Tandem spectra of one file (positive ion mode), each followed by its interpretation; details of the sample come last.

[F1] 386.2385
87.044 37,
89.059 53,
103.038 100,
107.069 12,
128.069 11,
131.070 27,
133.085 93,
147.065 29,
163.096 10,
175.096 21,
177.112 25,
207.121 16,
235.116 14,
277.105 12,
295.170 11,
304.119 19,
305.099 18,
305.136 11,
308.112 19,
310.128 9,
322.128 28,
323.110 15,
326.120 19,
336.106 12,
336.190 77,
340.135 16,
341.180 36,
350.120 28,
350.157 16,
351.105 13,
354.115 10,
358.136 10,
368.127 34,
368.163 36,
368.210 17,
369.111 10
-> C16H36NO9+; most likely C16H32O9 as [M+NH4]+. No structure assigned. Retention time: 3.0 min.
Peaks: m/z 87.044 C4H7O2+; m/z 89.059 C4H9O2+; m/z 103.038 C4H7O3+; m/z 107.069 C4H11O3+; m/z 131.070 C6H11O3+; m/z 133.085 C6H13O3+; m/z 147.065 C6H11O4+; m/z 163.096 C7H15O4+; m/z 175.096 C8H15O4+; m/z 177.112 C8H17O4+; m/z 207.121 C9H19O5+; m/z 341.180 C14H29O9+

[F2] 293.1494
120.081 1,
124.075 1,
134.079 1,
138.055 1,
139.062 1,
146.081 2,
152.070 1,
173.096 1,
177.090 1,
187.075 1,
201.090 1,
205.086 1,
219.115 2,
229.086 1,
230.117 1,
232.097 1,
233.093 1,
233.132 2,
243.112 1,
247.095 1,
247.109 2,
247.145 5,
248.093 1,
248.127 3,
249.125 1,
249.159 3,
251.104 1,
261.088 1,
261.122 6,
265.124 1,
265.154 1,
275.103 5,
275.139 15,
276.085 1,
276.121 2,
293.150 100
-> Ion formula C15H21N2O4+; adduct and structure open. Retention time: 3.0 min.
Peaks: m/z 120.081 C8H10N+; m/z 124.075 C7H10NO+; m/z 138.055 C7H8NO2+; m/z 146.081 C6H12NO3+; m/z 152.070 C8H10NO2+; m/z 173.096 C12H13O+; m/z 177.090 C11H13O2+; m/z 187.075 C12H11O2+; m/z 201.090 C13H13O2+; m/z 205.086 C12H13O3+; m/z 229.086 C14H13O3+; m/z 230.117 C14H16NO2+; m/z 232.097 C13H14NO3+; m/z 243.112 C14H15N2O2+; m/z 247.095 C14H15O4+; m/z 248.127 C14H18NO3+; m/z 249.159 C14H21N2O2+; m/z 261.122 C14H17N2O3+; m/z 265.154 C14H21N2O3+; m/z 275.139 C15H19N2O3+; m/z 276.121 C15H18NO4+; m/z 293.150 C15H21N2O4+ (precursor)

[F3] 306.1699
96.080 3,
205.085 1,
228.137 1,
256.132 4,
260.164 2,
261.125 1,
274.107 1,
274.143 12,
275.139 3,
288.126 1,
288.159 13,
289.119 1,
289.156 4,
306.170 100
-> C17H24NO4+; most likely C17H23NO4 as [M+H]+. No structure assigned. Retention time: 3.2 min.
Peaks: m/z 96.080 C6H10N+; m/z 205.085 C12H13O3+; m/z 228.137 C15H18NO+; m/z 256.132 C16H18NO2+; m/z 260.164 C16H22NO2+; m/z 274.143 C16H20NO3+; m/z 288.159 C17H22NO3+; m/z 306.170 C17H24NO4+ (precursor)
Possible structures for C17H23NO4 [M+H]+ (probability): 21% COC1CC=C2CCN3CCCC4(O)COC(=O)C=C4C23C1; 6% COC1CC=C2CCN3CCCC4(CO)OC(=O)C=C4C23C1; 4% CCC1=CC2CC3(OC(=O)C=C13)C1CCC(C(OC)OC)N21; 3% COC(=O)CCC1CC2=CC(=O)OC23CC1N1CCCCC13 (in silico); 66% not listed

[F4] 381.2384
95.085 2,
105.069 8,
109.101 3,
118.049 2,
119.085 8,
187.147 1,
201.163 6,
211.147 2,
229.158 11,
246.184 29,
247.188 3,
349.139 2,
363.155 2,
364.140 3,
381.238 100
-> Formula C20H32N2O5 ([M+H]+), rings plus double bonds: 6. No structure assigned. Retention time: 3.2 min.
Peaks: m/z 95.085 C7H11+; m/z 105.069 C8H9+; m/z 109.101 C8H13+; m/z 118.049 C4H8NO3+; m/z 119.085 C9H11+; m/z 187.147 C14H19+; m/z 201.163 C15H21+; m/z 229.158 C16H21O+; m/z 246.184 C16H24NO+; m/z 381.238 C20H33N2O5+ (precursor)

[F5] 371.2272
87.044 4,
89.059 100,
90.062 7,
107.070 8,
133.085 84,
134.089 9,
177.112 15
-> Ion formula C16H35O9+; adduct and structure open. Likely class: Organooxygen compounds. Retention time: 3.2 min.
Peaks: m/z 87.044 C4H7O2+; m/z 89.059 C4H9O2+; m/z 107.070 C4H11O3+; m/z 133.085 C6H13O3+; m/z 177.112 C8H17O4+

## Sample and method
Source given for the study: environmental samples
Mass spectrometer: LTQ Orbitrap Elite
Material: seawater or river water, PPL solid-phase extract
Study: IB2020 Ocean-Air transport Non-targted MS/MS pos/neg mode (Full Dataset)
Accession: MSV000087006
